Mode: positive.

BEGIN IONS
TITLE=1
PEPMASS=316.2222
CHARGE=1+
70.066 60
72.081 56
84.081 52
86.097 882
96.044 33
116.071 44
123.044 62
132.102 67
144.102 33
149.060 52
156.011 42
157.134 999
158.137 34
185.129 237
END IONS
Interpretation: Likely formula C15H29N3O4 ([M+H]+, ion C15H30N3O4+). (p = 0.97). RT 2.2 min.
Chance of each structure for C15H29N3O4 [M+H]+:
- Ala-Ile-Ile, CCC(C)C(NC(=O)C(NC(=O)C(C)N)C(C)CC)C(=O)O (0.08)
- Ala-Ile-Leu, CCC(C)C(NC(=O)C(C)N)C(=O)NC(CC(C)C)C(=O)O (0.06)
- Ala-Leu-Ile, CCC(C)C(NC(=O)C(CC(C)C)NC(=O)C(C)N)C(=O)O (0.05)
- Ala-Leu-Leu, CC(C)CC(NC(=O)C(CC(C)C)NC(=O)C(C)N)C(=O)O (0.03)
- not listed (0.78)
Annotated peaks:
- 185.129 C9H17N2O2+
- 157.134 C8H17N2O+
- 149.060 C9H9O2+
- 132.102 C6H14NO2+
- 123.044 C7H7O2+
- 116.071 C5H10NO2+
- 86.097 C5H12N+
- 84.081 C5H10N+
- 72.081 C4H10N+
- 70.066 C4H8N+

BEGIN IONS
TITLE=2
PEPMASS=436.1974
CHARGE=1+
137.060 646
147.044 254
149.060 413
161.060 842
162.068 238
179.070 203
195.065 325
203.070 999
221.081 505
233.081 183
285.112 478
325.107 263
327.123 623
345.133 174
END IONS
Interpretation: Ion formula C22H30NO8+; adduct and structure open. (p = 0.94). RT 2.2 min.
Annotated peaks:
- 345.133 C19H21O6+
- 327.123 C19H19O5+
- 325.107 C19H17O5+
- 285.112 C17H17O4+
- 233.081 C13H13O4+
- 221.081 C12H13O4+
- 203.070 C12H11O3+
- 195.065 C10H11O4+
- 179.070 C10H11O3+
- 162.068 C10H10O2+•
- 161.060 C10H9O2+
- 149.060 C9H9O2+
- 147.044 C9H7O2+
- 137.060 C8H9O2+

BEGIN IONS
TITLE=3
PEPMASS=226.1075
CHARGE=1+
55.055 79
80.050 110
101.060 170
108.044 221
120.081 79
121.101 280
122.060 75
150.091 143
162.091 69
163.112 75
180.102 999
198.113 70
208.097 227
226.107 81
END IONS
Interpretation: Likely formula C11H15NO4 ([M+H]+, ion C11H16NO4+). (p = 0.96). RT 2.2 min.
Chance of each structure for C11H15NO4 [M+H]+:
- 5-[2-formyl-5-(hydroxymethyl)pyrrol-1-yl]pentanoic acid, O=Cc1ccc(CO)n1CCCCC(=O)O (in silico) (0.11)
- not listed (0.89)
Annotated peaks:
- 226.107 C11H16NO4+ precursor
- 208.097 C11H14NO3+
- 198.113 C10H16NO3+
- 180.102 C10H14NO2+
- 162.091 C10H12NO+
- 150.091 C9H12NO+
- 122.060 C7H8NO+
- 120.081 C8H10N+
- 108.044 C6H6NO+
- 101.060 C5H9O2+
- 80.050 C5H6N+
- 55.055 C4H7+

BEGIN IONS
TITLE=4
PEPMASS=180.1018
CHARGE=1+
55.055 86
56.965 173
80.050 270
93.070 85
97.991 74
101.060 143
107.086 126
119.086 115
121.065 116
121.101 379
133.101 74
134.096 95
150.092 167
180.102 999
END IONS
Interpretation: Ion formula C10H14NO2+; adduct and structure open. (p = 0.99). RT 2.2 min.
Annotated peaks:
- 180.102 C10H14NO2+ precursor
- 150.092 C9H12NO+
- 134.096 C9H12N+
- 121.065 C8H9O+
- 119.086 C9H11+
- 107.086 C8H11+
- 101.060 C5H9O2+
- 93.070 C7H9+
- 80.050 C5H6N+
- 55.055 C4H7+

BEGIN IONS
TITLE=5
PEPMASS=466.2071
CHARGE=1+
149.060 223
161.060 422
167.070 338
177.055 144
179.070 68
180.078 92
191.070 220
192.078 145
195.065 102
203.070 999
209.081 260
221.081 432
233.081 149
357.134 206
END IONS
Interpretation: Likely formula C23H28O9 ([M+NH4]+, ion C23H32NO9+). (p = 0.99). RT 2.2 min.
Annotated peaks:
- 357.134 C20H21O6+
- 233.081 C13H13O4+
- 221.081 C12H13O4+
- 209.081 C11H13O4+
- 203.070 C12H11O3+
- 195.065 C10H11O4+
- 192.078 C11H12O3+•
- 191.070 C11H11O3+
- 179.070 C10H11O3+
- 177.055 C10H9O3+
- 167.070 C9H11O3+
- 161.060 C10H9O2+
- 149.060 C9H9O2+

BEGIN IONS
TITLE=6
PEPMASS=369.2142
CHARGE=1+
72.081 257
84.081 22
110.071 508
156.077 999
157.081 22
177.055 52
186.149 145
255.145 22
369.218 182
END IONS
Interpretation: Likely formula C17H28N4O5 ([M+H]+, ion C17H29N4O5+). Class: Carboxylic acids and derivatives. (p = 0.99). RT 2.3 min.
Annotated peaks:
- 186.149 C10H20NO2+
- 177.055 C10H9O3+
- 156.077 C6H10N3O2+
- 110.071 C5H8N3+
- 72.081 C4H10N+

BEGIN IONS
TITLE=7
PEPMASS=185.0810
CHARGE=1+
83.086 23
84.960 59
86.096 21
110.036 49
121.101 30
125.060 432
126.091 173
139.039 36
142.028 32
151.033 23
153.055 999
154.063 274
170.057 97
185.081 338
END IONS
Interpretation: Likely formula C9H12O4 ([M+H]+, ion C9H13O4+). (p = 0.97). RT 2.3 min.
Chance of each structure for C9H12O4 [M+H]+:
- 2,4,5-trimethoxyphenol, COc1cc(OC)c(OC)cc1O (0.10)
- 3,4,5-Trimethoxyphenol, COc1cc(O)cc(OC)c1OC (0.08)
- not listed (0.82)
Annotated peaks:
- 185.081 C9H13O4+ precursor
- 154.063 C8H10O3+•
- 153.055 C8H9O3+
- 125.060 C7H9O2+

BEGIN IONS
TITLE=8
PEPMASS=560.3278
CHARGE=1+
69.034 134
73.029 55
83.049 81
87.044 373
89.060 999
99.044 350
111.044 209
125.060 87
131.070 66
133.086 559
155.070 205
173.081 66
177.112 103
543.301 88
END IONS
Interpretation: Likely formula C24H46O13 ([M+NH4]+, ion C24H50NO13+). (p = 0.98). RT 2.3 min.
Annotated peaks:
- 543.301 C24H47O13+
- 177.112 C8H17O4+
- 173.081 C8H13O4+
- 155.070 C8H11O3+
- 133.086 C6H13O3+
- 131.070 C6H11O3+
- 125.060 C7H9O2+
- 111.044 C6H7O2+
- 99.044 C5H7O2+
- 89.060 C4H9O2+
- 87.044 C4H7O2+
- 83.049 C5H7O+
- 73.029 C3H5O2+
- 69.034 C4H5O+

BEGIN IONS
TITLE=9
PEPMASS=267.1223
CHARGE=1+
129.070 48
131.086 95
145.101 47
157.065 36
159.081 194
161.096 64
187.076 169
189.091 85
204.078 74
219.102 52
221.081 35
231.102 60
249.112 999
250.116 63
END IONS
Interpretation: Likely formula C14H18O5 ([M+H]+, ion C14H19O5+). (p = 0.92). RT 2.3 min.
Annotated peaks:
- 249.112 C14H17O4+
- 231.102 C14H15O3+
- 219.102 C13H15O3+
- 189.091 C12H13O2+
- 187.076 C12H11O2+
- 161.096 C11H13O+
- 159.081 C11H11O+
- 145.101 C11H13+
- 131.086 C10H11+
- 129.070 C10H9+

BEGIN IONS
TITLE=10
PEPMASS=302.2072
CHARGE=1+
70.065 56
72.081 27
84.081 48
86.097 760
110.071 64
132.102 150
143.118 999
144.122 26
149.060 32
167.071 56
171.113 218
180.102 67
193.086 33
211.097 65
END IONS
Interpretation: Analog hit: ValylIsoleucine | CCC(C)C(NC(=O)C(N)C(C)C)C(=O)O | [M+H]+ | delta +71.0371 | +C3H5NO. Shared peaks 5, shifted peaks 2. So [M+H]+ of C14H27N3O4. Treat the relationship as a lead only. RT 2.3 min.
Annotated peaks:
- 143.118 C7H15N2O+
- 132.102 C6H14NO2+
- 86.097 C5H12N+
- 84.081 C5H10N+
- 72.081 C4H10N+
- 70.065 C4H8N+

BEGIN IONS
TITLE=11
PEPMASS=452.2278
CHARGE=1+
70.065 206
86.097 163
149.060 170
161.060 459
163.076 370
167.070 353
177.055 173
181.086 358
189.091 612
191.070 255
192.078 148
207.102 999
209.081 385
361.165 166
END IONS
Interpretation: Ion formula C23H34NO8+; adduct and structure open. (p = 0.97). RT 2.3 min.
Annotated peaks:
- 361.165 C20H25O6+
- 209.081 C11H13O4+
- 207.102 C12H15O3+
- 192.078 C11H12O3+•
- 191.070 C11H11O3+
- 189.091 C12H13O2+
- 181.086 C10H13O3+
- 177.055 C10H9O3+
- 167.070 C9H11O3+
- 163.076 C10H11O2+
- 161.060 C10H9O2+
- 149.060 C9H9O2+

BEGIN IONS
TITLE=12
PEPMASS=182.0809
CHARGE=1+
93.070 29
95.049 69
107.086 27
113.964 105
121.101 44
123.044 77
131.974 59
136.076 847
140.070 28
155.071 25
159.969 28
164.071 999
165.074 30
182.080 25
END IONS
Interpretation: Ion formula C9H12NO3+; adduct and structure open. (p = 0.99). RT 2.4 min.
Annotated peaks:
- 182.080 C9H12NO3+ precursor
- 164.071 C9H10NO2+
- 136.076 C8H10NO+
- 123.044 C7H7O2+
- 95.049 C6H7O+

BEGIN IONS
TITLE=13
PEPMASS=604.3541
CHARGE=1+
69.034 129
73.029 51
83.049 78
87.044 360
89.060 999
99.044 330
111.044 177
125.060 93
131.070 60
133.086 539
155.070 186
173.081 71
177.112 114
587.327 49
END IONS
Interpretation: Likely formula C26H50O14 ([M+NH4]+, ion C26H54NO14+). (p = 0.97). RT 2.4 min.
Annotated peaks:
- 587.327 C26H51O14+
- 177.112 C8H17O4+
- 173.081 C8H13O4+
- 155.070 C8H11O3+
- 133.086 C6H13O3+
- 131.070 C6H11O3+
- 125.060 C7H9O2+
- 111.044 C6H7O2+
- 99.044 C5H7O2+
- 89.060 C4H9O2+
- 87.044 C4H7O2+
- 83.049 C5H7O+
- 73.029 C3H5O2+
- 69.034 C4H5O+

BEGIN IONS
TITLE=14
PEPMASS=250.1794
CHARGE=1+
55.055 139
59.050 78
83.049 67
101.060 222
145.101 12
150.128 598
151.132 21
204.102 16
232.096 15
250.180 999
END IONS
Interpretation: Ion formula C15H24NO2+; adduct and structure open. (p = 1.00). RT 2.4 min.
Annotated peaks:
- 250.180 C15H24NO2+ precursor
- 150.128 C10H16N+
- 101.060 C5H9O2+
- 83.049 C5H7O+
- 59.050 C3H7O+
- 55.055 C4H7+

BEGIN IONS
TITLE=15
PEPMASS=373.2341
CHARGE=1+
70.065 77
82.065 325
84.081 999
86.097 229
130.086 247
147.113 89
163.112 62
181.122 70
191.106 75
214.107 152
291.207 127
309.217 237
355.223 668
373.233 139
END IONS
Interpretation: Likely formula C18H32N2O6 ([M+H]+, ion C18H33N2O6+). Class: Carboxylic acids and derivatives. (p = 0.93). RT 2.4 min.
Annotated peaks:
- 373.233 C18H33N2O6+ precursor
- 355.223 C18H31N2O5+
- 309.217 C17H29N2O3+
- 291.207 C17H27N2O2+
- 214.107 C10H16NO4+
- 191.106 C12H15O2+
- 181.122 C11H17O2+
- 163.112 C11H15O+
- 147.113 C6H15N2O2+
- 130.086 C6H12NO2+
- 86.097 C5H12N+
- 84.081 C5H10N+
- 82.065 C5H8N+
- 70.065 C4H8N+

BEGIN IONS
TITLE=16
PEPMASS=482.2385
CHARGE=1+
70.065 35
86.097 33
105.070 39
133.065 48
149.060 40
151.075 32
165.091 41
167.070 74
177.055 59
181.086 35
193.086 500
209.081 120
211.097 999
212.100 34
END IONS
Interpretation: Likely formula C24H32O9 ([M+NH4]+, ion C24H36NO9+). (p = 0.99). RT 2.4 min.
Annotated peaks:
- 211.097 C11H15O4+
- 209.081 C11H13O4+
- 193.086 C11H13O3+
- 177.055 C10H9O3+
- 167.070 C9H11O3+
- 165.091 C10H13O2+
- 149.060 C9H9O2+
- 133.065 C9H9O+

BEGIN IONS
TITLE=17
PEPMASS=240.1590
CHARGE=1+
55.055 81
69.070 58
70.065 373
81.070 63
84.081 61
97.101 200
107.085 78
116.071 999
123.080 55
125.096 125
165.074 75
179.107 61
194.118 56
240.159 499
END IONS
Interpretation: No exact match. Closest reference: 3-hydroxylauroyl proline, CCCCCCCCCC(O)CC(=O)N1CCCC1C(=O)O ([M+H-H2O]+ 296.2220), shifted by -56.0626 (-C4H8). (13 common, 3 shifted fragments) Ion formula C13H22NO3+. The scaffold is a hypothesis. RT 2.4 min.
Annotated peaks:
- 240.159 C13H22NO3+ precursor
- 125.096 C8H13O+
- 116.071 C5H10NO2+
- 107.085 C8H11+
- 97.101 C7H13+
- 81.070 C6H9+
- 70.065 C4H8N+
- 69.070 C5H9+
- 55.055 C4H7+

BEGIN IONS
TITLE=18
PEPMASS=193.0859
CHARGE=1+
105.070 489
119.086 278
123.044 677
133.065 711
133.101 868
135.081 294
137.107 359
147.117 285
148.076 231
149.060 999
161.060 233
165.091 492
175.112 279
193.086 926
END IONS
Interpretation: Ion formula C11H13O3+; adduct and structure open. (p = 1.00). RT 2.4 min.
Annotated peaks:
- 193.086 C11H13O3+ precursor
- 165.091 C10H13O2+
- 161.060 C10H9O2+
- 149.060 C9H9O2+
- 135.081 C9H11O+
- 133.065 C9H9O+
- 123.044 C7H7O2+
- 119.086 C9H11+
- 105.070 C8H9+

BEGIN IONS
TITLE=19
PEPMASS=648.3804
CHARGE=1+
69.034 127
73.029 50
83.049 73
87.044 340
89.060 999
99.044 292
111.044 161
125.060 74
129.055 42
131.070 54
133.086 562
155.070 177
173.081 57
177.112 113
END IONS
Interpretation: Likely formula C28H54O15 ([M+NH4]+, ion C28H58NO15+). (p = 0.97). RT 2.4 min.
Chance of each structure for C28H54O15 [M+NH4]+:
- OCCOCCOCCOCCOCCOCCOC1COC2C(OCCOCCOCCOCCOCCO)COC12 (in silico) (0.14)
- not listed (0.86)
Annotated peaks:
- 177.112 C8H17O4+
- 173.081 C8H13O4+
- 155.070 C8H11O3+
- 133.086 C6H13O3+
- 131.070 C6H11O3+
- 129.055 C6H9O3+
- 125.060 C7H9O2+
- 111.044 C6H7O2+
- 99.044 C5H7O2+
- 89.060 C4H9O2+
- 87.044 C4H7O2+
- 83.049 C5H7O+
- 73.029 C3H5O2+
- 69.034 C4H5O+

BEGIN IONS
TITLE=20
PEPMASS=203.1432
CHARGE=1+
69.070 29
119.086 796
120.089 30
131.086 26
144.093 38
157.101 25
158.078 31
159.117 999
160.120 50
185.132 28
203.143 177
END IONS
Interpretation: Ion formula C14H19O+; adduct and structure open. (p = 0.99). RT 2.5 min.
Annotated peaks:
- 203.143 C14H19O+ precursor
- 159.117 C12H15+
- 119.086 C9H11+

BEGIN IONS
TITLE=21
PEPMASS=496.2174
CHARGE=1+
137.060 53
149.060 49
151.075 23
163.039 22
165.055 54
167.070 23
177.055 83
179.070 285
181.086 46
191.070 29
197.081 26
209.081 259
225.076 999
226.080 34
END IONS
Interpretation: Likely formula C24H30O10 ([M+NH4]+, ion C24H34NO10+). (p = 0.92). RT 2.5 min.
Annotated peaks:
- 225.076 C11H13O5+
- 209.081 C11H13O4+
- 181.086 C10H13O3+
- 179.070 C10H11O3+
- 177.055 C10H9O3+
- 165.055 C9H9O3+
- 149.060 C9H9O2+
- 137.060 C8H9O2+

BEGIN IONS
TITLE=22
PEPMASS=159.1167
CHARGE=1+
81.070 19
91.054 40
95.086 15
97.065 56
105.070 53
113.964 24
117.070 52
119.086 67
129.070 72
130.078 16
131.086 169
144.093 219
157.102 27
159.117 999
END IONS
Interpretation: Ion formula C12H15+; adduct and structure open. (p = 0.92). RT 2.5 min.
Annotated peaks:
- 159.117 C12H15+ precursor
- 144.093 C11H12+•
- 131.086 C10H11+
- 129.070 C10H9+
- 119.086 C9H11+
- 117.070 C9H9+
- 105.070 C8H9+
- 95.086 C7H11+
- 91.054 C7H7+
- 81.070 C6H9+

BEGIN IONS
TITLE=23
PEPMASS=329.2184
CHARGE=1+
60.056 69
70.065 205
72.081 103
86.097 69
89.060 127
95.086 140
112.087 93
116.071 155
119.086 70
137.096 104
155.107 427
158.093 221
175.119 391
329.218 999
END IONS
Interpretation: Likely formula C15H28N4O4 ([M+H]+, ion C15H29N4O4+). Class: Carboxylic acids and derivatives. (p = 0.96). RT 2.5 min.
Annotated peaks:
- 329.218 C15H29N4O4+ precursor
- 175.119 C6H15N4O2+
- 158.093 C6H12N3O2+
- 155.107 C9H15O2+
- 137.096 C9H13O+
- 119.086 C9H11+
- 116.071 C5H10NO2+
- 112.087 C5H10N3+
- 95.086 C7H11+
- 86.097 C5H12N+
- 72.081 C4H10N+
- 70.065 C4H8N+

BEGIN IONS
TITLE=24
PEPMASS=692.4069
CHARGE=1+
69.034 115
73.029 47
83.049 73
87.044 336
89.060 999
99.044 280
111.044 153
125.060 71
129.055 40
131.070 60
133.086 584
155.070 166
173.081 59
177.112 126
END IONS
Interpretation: Likely formula C30H58O16 ([M+NH4]+, ion C30H62NO16+). (p = 0.98). RT 2.5 min.
Annotated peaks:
- 177.112 C8H17O4+
- 173.081 C8H13O4+
- 155.070 C8H11O3+
- 133.086 C6H13O3+
- 131.070 C6H11O3+
- 125.060 C7H9O2+
- 111.044 C6H7O2+
- 99.044 C5H7O2+
- 89.060 C4H9O2+
- 87.044 C4H7O2+
- 83.049 C5H7O+
- 73.029 C3H5O2+
- 69.034 C4H5O+

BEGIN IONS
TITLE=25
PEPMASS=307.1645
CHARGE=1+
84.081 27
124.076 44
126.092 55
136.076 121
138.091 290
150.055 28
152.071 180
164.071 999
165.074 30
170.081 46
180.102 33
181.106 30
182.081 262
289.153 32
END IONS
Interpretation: Ion formula C16H23N2O4+; adduct and structure open. (p = 0.99). RT 2.5 min.
Annotated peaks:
- 182.081 C9H12NO3+
- 170.081 C8H12NO3+
- 164.071 C9H10NO2+
- 152.071 C8H10NO2+
- 138.091 C8H12NO+
- 136.076 C8H10NO+
- 126.092 C7H12NO+
- 124.076 C7H10NO+

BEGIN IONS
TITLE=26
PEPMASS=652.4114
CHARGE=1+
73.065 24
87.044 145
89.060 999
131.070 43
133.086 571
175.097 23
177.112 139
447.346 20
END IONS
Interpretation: C28H58O15, [M+NH4]+: HO-PEG14-OH or an isomer (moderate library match). OCCOCCOCCOCCOCCOCCOCCOCCOCCOCCOCCOCCOCCOCCO. RT 2.5 min.
Annotated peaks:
- 177.112 C8H17O4+
- 175.097 C8H15O4+
- 133.086 C6H13O3+
- 131.070 C6H11O3+
- 89.060 C4H9O2+
- 87.044 C4H7O2+
- 73.065 C4H9O+

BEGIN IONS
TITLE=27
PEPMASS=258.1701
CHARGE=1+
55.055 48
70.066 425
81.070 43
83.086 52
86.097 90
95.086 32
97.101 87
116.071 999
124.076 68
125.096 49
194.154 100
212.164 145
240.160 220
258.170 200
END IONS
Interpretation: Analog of 3-hydroxydecanoyl proline (CCCCCCCC(O)CC(=O)N1CCCC1C(=O)O); mass difference -28.0313, -C2H4. 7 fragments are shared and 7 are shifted. Formula C13H23NO4, [M+H]+. Reads as C2H4 fewer (chain two carbons shorter). The scaffold is a hypothesis. RT 2.5 min.
Annotated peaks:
- 258.170 C13H24NO4+ precursor
- 240.160 C13H22NO3+
- 212.164 C12H22NO2+
- 194.154 C12H20NO+
- 125.096 C8H13O+
- 116.071 C5H10NO2+
- 95.086 C7H11+
- 83.086 C6H11+
- 70.066 C4H8N+
- 55.055 C4H7+

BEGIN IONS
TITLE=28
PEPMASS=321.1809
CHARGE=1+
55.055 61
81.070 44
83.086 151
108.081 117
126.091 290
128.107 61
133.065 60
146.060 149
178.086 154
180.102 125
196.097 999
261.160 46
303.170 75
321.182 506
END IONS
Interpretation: Ion formula probably C17H25N2O4+. (p = 0.81). RT 2.6 min.
Annotated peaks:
- 321.182 C17H25N2O4+ precursor
- 303.170 C17H23N2O3+
- 261.160 C15H21N2O2+
- 196.097 C10H14NO3+
- 180.102 C10H14NO2+
- 178.086 C10H12NO2+
- 146.060 C9H8NO+
- 133.065 C9H9O+
- 128.107 C7H14NO+
- 126.091 C7H12NO+
- 108.081 C7H10N+
- 83.086 C6H11+
- 81.070 C6H9+
- 55.055 C4H7+

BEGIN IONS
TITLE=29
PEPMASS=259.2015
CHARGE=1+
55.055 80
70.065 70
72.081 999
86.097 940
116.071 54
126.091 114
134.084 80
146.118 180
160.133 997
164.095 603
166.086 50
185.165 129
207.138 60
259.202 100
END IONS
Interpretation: Likely formula C13H26N2O3 ([M+H]+, ion C13H27N2O3+). Class: Carboxylic acids and derivatives. (p = 0.95). RT 2.7 min.
Chance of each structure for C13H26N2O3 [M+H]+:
- CCOC(=O)C(NC(=O)C(N)C(C)C)C(C)CC (in silico) (0.13)
- not listed (0.87)
Annotated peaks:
- 259.202 C13H27N2O3+ precursor
- 185.165 C10H21N2O+
- 160.133 C8H18NO2+
- 146.118 C7H16NO2+
- 126.091 C7H12NO+
- 116.071 C5H10NO2+
- 86.097 C5H12N+
- 72.081 C4H10N+
- 70.065 C4H8N+
- 55.055 C4H7+

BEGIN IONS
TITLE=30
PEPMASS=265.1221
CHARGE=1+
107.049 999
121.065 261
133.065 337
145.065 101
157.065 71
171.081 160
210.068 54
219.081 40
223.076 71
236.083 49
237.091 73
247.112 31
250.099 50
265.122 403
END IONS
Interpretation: Ion formula C18H17O2+; adduct and structure open. (p = 1.00). RT 2.7 min.
Annotated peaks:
- 265.122 C18H17O2+ precursor
- 237.091 C16H13O2+
- 223.076 C15H11O2+
- 171.081 C12H11O+
- 157.065 C11H9O+
- 145.065 C10H9O+
- 133.065 C9H9O+
- 121.065 C8H9O+
- 107.049 C7H7O+

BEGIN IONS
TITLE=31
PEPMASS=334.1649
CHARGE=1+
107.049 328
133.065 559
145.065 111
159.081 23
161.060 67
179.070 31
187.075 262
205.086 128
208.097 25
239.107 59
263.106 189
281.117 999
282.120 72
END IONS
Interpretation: Likely formula C18H20O5 ([M+NH4]+, ion C18H24NO5+). (p = 0.99). RT 2.7 min.
Annotated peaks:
- 281.117 C18H17O3+
- 263.106 C18H15O2+
- 239.107 C16H15O2+
- 205.086 C12H13O3+
- 187.075 C12H11O2+
- 161.060 C10H9O2+
- 145.065 C10H9O+
- 133.065 C9H9O+
- 107.049 C7H7O+

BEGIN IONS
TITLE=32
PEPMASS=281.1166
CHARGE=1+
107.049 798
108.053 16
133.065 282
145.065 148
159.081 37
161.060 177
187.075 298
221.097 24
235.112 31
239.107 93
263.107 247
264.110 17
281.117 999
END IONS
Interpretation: Ion formula C18H17O3+; adduct and structure open. (p = 1.00) May be an in-source fragment of scan 31. RT 2.8 min.
Annotated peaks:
- 281.117 C18H17O3+ precursor
- 263.107 C18H15O2+
- 239.107 C16H15O2+
- 187.075 C12H11O2+
- 161.060 C10H9O2+
- 159.081 C11H11O+
- 145.065 C10H9O+
- 133.065 C9H9O+
- 107.049 C7H7O+

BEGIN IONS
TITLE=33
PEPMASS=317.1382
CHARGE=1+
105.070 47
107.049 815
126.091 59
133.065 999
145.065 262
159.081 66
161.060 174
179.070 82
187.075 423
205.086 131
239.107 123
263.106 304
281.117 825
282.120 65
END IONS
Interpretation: Likely formula C18H20O5 ([M+H]+, ion C18H21O5+). (p = 0.97). RT 2.8 min.
Annotated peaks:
- 281.117 C18H17O3+
- 263.106 C18H15O2+
- 239.107 C16H15O2+
- 205.086 C12H13O3+
- 187.075 C12H11O2+
- 179.070 C10H11O3+
- 161.060 C10H9O2+
- 159.081 C11H11O+
- 145.065 C10H9O+
- 133.065 C9H9O+
- 107.049 C7H7O+
- 105.070 C8H9+

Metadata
Organism or sample type: Homo sapiens
Mass spectrometer: Q Exactive
Clinical group: healthy
Material: feces
Extract: ethanol-water (9:1)
Method: C18 positive ESI, Q Exactive
Title: Amerindians UrbanizationGradient
Tags: feces, urine, skin, urban
Accession: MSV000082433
